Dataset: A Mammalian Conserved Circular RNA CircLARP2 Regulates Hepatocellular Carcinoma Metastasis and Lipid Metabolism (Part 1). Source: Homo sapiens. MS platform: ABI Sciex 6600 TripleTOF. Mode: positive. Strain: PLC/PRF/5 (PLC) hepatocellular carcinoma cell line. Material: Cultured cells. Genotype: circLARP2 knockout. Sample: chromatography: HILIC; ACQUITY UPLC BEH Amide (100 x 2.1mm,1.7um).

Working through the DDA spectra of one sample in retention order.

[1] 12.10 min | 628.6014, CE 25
- mass:610.590, intensity:10.3
- mass:282.279, intensity:2.2
- mass:280.263, intensity:16.1, assignment:C18H34NO+
- mass:264.268, intensity:13.9, assignment:C18H34N+
- mass:262.252, intensity:100.0, assignment:C18H32N+
- mass:250.253, intensity:10.7, assignment:C17H32N+
ID: Composition C42H78NO2+; not identified further. Confidence 1.00.

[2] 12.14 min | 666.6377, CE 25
- mass:648.628, intensity:100.0, assignment:C42H82NO3+
- mass:630.617, intensity:15.3
- mass:408.383, intensity:3.1
- mass:382.368, intensity:4.0
- mass:349.346, intensity:3.8
- mass:318.300, intensity:14.1, assignment:C18H40NO3+
- mass:311.294, intensity:4.0, assignment:C20H39O2+
- mass:300.289, intensity:37.1, assignment:C18H38NO2+
- mass:282.279, intensity:37.9, assignment:C18H36NO+
- mass:265.252, intensity:8.3, assignment:C18H33O+
- mass:264.268, intensity:24.7, assignment:C18H34N+
- mass:252.269, intensity:3.1
- mass:97.101, intensity:3.0
- mass:83.086, intensity:3.1
ID: Composition C42H84NO4+; not identified further. Likely class: Sphingolipids. Confidence 1.00.

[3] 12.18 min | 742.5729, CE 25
- mass:379.320, intensity:100.0, assignment:C24H43O3+
- mass:365.304, intensity:7.3, assignment:C23H41O3+
- mass:364.260, intensity:24.1, assignment:C18H39NO4P+
- mass:353.305, intensity:6.6, assignment:C22H41O3+
- mass:339.289, intensity:7.3, assignment:C21H39O3+
- mass:279.267, intensity:2.8
- mass:266.284, intensity:5.8, assignment:C18H36N+
- mass:184.073, intensity:9.4, assignment:C5H15NO4P+
- mass:121.101, intensity:3.2
- mass:109.101, intensity:4.0, assignment:C8H13+
- mass:97.102, intensity:3.8
- mass:95.086, intensity:6.3, assignment:C7H11+
- mass:83.086, intensity:4.4, assignment:C6H11+
- mass:81.070, intensity:5.5, assignment:C6H9+
ID: Likely formula C42H80NO7P ([M+H]+, ion C42H81NO7P+). Likely class: Glycerophospholipids. Confidence 0.94.

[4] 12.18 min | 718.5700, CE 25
- mass:718.572, intensity:5.5, assignment:precursor
- mass:577.552, intensity:9.8
- mass:184.073, intensity:100.0, assignment:C5H15NO4P+
- mass:86.097, intensity:2.9
- mass:85.102, intensity:2.3
ID: Composition C40H81NO7P+; not identified further. Likely class: Glycerophospholipids. Confidence 0.98.

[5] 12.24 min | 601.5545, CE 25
- mass:279.268, intensity:100.0, assignment:C19H35O+
- mass:253.272, intensity:24.6
- mass:252.268, intensity:33.6
- mass:135.117, intensity:43.9, assignment:C10H15+
- mass:123.117, intensity:31.0, assignment:C9H15+
- mass:121.101, intensity:52.4, assignment:C9H13+
- mass:109.101, intensity:50.9, assignment:C8H13+
- mass:107.086, intensity:28.8, assignment:C8H11+
- mass:97.101, intensity:37.0, assignment:C7H13+
- mass:97.065, intensity:36.5, assignment:C6H9O+
- mass:95.086, intensity:88.8, assignment:C7H11+
- mass:93.070, intensity:31.9, assignment:C7H9+
- mass:83.086, intensity:44.9, assignment:C6H11+
- mass:81.070, intensity:76.1, assignment:C6H9+
ID: Ion formula probably C40H73O3+. Confidence 0.53.

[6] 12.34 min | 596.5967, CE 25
- mass:596.596, intensity:100.0, assignment:precursor
- mass:340.357, intensity:4.3, assignment:C22H46NO+
- mass:330.335, intensity:0.8
- mass:312.325, intensity:23.3, assignment:C20H42NO+
- mass:311.294, intensity:17.8, assignment:C20H39O2+
- mass:283.263, intensity:3.3, assignment:C18H35O2+
ID: Composition C38H78NO3+; not identified further. Likely class: Fatty Acyls. Confidence 1.00.

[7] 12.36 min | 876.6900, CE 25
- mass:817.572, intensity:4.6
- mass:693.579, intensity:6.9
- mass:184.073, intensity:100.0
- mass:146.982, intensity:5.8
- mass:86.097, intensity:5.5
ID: Unassigned.

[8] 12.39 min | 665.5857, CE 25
- mass:665.590, intensity:40.2, assignment:precursor
- mass:307.299, intensity:100.0, assignment:C21H39O+
- mass:135.117, intensity:24.8, assignment:C10H15+
- mass:121.101, intensity:30.9, assignment:C9H13+
- mass:109.101, intensity:25.0, assignment:C8H13+
- mass:107.086, intensity:19.7, assignment:C8H11+
- mass:97.102, intensity:20.2, assignment:C7H13+
- mass:97.065, intensity:26.7, assignment:C6H9O+
- mass:95.086, intensity:46.1, assignment:C7H11+
- mass:93.070, intensity:28.3, assignment:C7H9+
- mass:85.102, intensity:15.0, assignment:C6H13+
- mass:83.086, intensity:21.4, assignment:C6H11+
- mass:81.070, intensity:38.3, assignment:C6H9+
- mass:79.055, intensity:20.4, assignment:C6H7+
ID: Formula only (level 4): C45H76O3, [M+H]+.
